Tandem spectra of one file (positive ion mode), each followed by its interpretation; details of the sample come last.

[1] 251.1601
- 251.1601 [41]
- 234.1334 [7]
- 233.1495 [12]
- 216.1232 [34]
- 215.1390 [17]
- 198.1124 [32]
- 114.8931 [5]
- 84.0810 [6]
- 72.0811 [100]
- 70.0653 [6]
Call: Likely formula C10H22N2O5 ([M+H]+, ion C10H23N2O5+). Likely class: Organooxygen compounds. Eluted at 0.2 min.
Peak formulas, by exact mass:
70.0653 C4H8N+ loss of C6H15NO5
72.0811 C4H10N+ loss of C6H13NO5
84.0810 C5H10N+ loss of C5H13NO5
198.1124 C10H16NO3+ loss of 2 H2O + NH3
215.1390 C10H19N2O3+ loss of 2 H2O
216.1232 C10H18NO4+ loss of H2O + NH3
233.1495 C10H21N2O4+ loss of H2O
234.1334 C10H20NO5+ loss of NH3
251.1601 C10H23N2O5+ (precursor)
Possible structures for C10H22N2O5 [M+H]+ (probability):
NCCCCNCC(=O)C(O)C(O)C(O)CO (in silico), p=5%
NCCCCNC1C(O)OC(CO)C(O)C1O (in silico), p=4%
NCCCCNCC1(O)OC(CO)C(O)C1O (in silico), p=4%
NCCCCNC(C=O)C(O)C(O)C(O)CO (in silico), p=3%
not listed, p=84%

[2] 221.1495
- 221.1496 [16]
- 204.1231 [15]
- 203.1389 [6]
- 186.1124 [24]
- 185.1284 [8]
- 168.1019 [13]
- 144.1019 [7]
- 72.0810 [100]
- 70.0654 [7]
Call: Likely formula C9H20N2O4 ([M+H]+, ion C9H21N2O4+). Likely class: Organooxygen compounds. Eluted at 0.3 min.
Peak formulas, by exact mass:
70.0654 C4H8N+ loss of C5H13NO4
72.0810 C4H10N+ loss of C5H11NO4
144.1019 C7H14NO2+ loss of C2H7NO2
168.1019 C9H14NO2+ loss of 2 H2O + NH3
185.1284 C9H17N2O2+ loss of 2 H2O
186.1124 C9H16NO3+ loss of H2O + NH3
203.1389 C9H19N2O3+ loss of H2O
204.1231 C9H18NO4+ loss of NH3
221.1496 C9H21N2O4+ (precursor)
Possible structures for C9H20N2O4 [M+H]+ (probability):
NCCCCNCC(=O)C(O)C(O)CO (in silico), p=18%
2-(4-aminobutylamino)oxane-3,4,5-triol, NCCCCNC1OCC(O)C(O)C1O, p=7%
not listed, p=75%

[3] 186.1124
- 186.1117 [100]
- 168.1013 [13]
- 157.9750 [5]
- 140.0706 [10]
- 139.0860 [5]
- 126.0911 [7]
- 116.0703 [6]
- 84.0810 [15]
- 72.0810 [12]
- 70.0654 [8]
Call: Composition C9H16NO3+; not identified further. May be an in-source fragment. Eluted at 0.3 min.
Peak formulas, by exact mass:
70.0654 C4H8N+ loss of C5H8O3
72.0810 C4H10N+ loss of C5H6O3
84.0810 C5H10N+ loss of C4H6O3
116.0703 C5H10NO2+ loss of C4H6O
126.0911 C7H12NO+ loss of C2H4O2
140.0706 C7H10NO2+ loss of C2H6O
168.1013 C9H14NO2+ loss of H2O
186.1117 C9H16NO3+ (precursor)

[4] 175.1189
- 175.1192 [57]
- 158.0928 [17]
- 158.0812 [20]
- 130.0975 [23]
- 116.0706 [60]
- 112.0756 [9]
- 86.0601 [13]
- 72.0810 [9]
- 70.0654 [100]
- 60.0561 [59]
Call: Tentative: Arginine (C6H14N4O2, [M+H]+), N=C(N)NCCCC(N)C(=O)O, or a close isomer. Eluted at 0.3 min.
Peak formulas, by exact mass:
70.0654 C4H8N+ loss of C2H7N3O2
72.0810 C4H10N+ loss of C2H5N3O2
116.0706 C5H10NO2+ loss of CH5N3
130.0975 C5H12N3O+ loss of CH3NO
158.0928 C6H12N3O2+ loss of NH3
175.1192 C6H15N4O2+ (precursor)

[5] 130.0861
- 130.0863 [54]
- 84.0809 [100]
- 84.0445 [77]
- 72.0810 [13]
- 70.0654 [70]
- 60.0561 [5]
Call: Composition C6H12NO2+; not identified further. Likely class: Carboxylic acids and derivatives. Eluted at 0.3 min.
Peak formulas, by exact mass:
70.0654 C4H8N+ loss of C2H4O2
72.0810 C4H10N+ loss of C2H2O2
84.0445 C4H6NO+ loss of C2H6O
84.0809 C5H10N+ loss of CH2O2
130.0863 C6H12NO2+ (precursor)

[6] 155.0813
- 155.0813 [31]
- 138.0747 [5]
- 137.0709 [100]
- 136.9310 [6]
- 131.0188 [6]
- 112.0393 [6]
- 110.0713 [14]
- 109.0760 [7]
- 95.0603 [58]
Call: Likely formula C7H10N2O2 ([M+H]+, ion C7H11N2O2+). Eluted at 0.3 min.
Peak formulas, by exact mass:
95.0603 C5H7N2+ loss of C2H4O2
109.0760 C6H9N2+ loss of CH2O2
112.0393 C5H6NO2+ loss of C2H5N
137.0709 C7H9N2O+ loss of H2O
155.0813 C7H11N2O2+ (precursor)
Possible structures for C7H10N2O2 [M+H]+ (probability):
3-(1-methylimidazol-4-yl)propanoic acid, Cn1cnc(CCC(=O)O)c1, p=10%
not listed, p=90%

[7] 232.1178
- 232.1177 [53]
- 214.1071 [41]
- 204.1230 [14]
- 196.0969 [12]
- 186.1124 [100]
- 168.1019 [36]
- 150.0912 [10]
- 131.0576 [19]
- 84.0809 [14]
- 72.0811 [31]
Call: Composition C10H18NO5+; not identified further. Likely class: Carboxylic acids and derivatives. Eluted at 0.3 min.
Peak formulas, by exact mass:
72.0811 C4H10N+ loss of C6H8O5
84.0809 C5H10N+ loss of C5H8O5
150.0912 C9H12NO+ loss of CH6O4
168.1019 C9H14NO2+ loss of CH2O2 + H2O
186.1124 C9H16NO3+ loss of CH2O2
196.0969 C10H14NO3+ loss of 2 H2O
204.1230 C9H18NO4+ loss of CO
214.1071 C10H16NO4+ loss of H2O
232.1177 C10H18NO5+ (precursor)

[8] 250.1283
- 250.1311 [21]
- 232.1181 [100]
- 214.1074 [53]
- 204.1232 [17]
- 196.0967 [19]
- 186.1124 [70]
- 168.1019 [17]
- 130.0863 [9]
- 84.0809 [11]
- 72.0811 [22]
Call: Likely formula C10H19NO6 ([M+H]+, ion C10H20NO6+). Eluted at 0.3 min.
Peak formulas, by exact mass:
72.0811 C4H10N+ loss of C6H10O6
84.0809 C5H10N+ loss of C5H10O6
130.0863 C6H12NO2+ loss of C4H8O4
168.1019 C9H14NO2+ loss of CH6O4
186.1124 C9H16NO3+ loss of CH2O2 + H2O
196.0967 C10H14NO3+ loss of 3 H2O
204.1232 C9H18NO4+ loss of CH2O2
214.1074 C10H16NO4+ loss of 2 H2O
232.1181 C10H18NO5+ loss of H2O
250.1311 C10H20NO6+ (precursor)
Possible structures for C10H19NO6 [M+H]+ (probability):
CC(C)C(NCC1(O)OCC(O)C1O)C(=O)O (in silico), p=12%
CC(C)C(NCC(=O)C(O)C(O)CO)C(=O)O, p=8%
not listed, p=80%

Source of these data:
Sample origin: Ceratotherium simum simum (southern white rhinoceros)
Acquired on: Q Exactive
Study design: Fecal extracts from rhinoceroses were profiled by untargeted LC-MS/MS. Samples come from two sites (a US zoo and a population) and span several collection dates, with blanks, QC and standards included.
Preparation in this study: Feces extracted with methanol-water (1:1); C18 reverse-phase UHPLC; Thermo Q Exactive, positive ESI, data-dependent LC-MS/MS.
Sex: female
Health: healthy
Extract: methanol-water (1:1)
Material: feces
Method: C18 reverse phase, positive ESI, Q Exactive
Latitude and longitude as deposited: 32.88 N, 117.23 W
Setting: zoo
Project: SD Zoo - Rhino fecal samples 2019
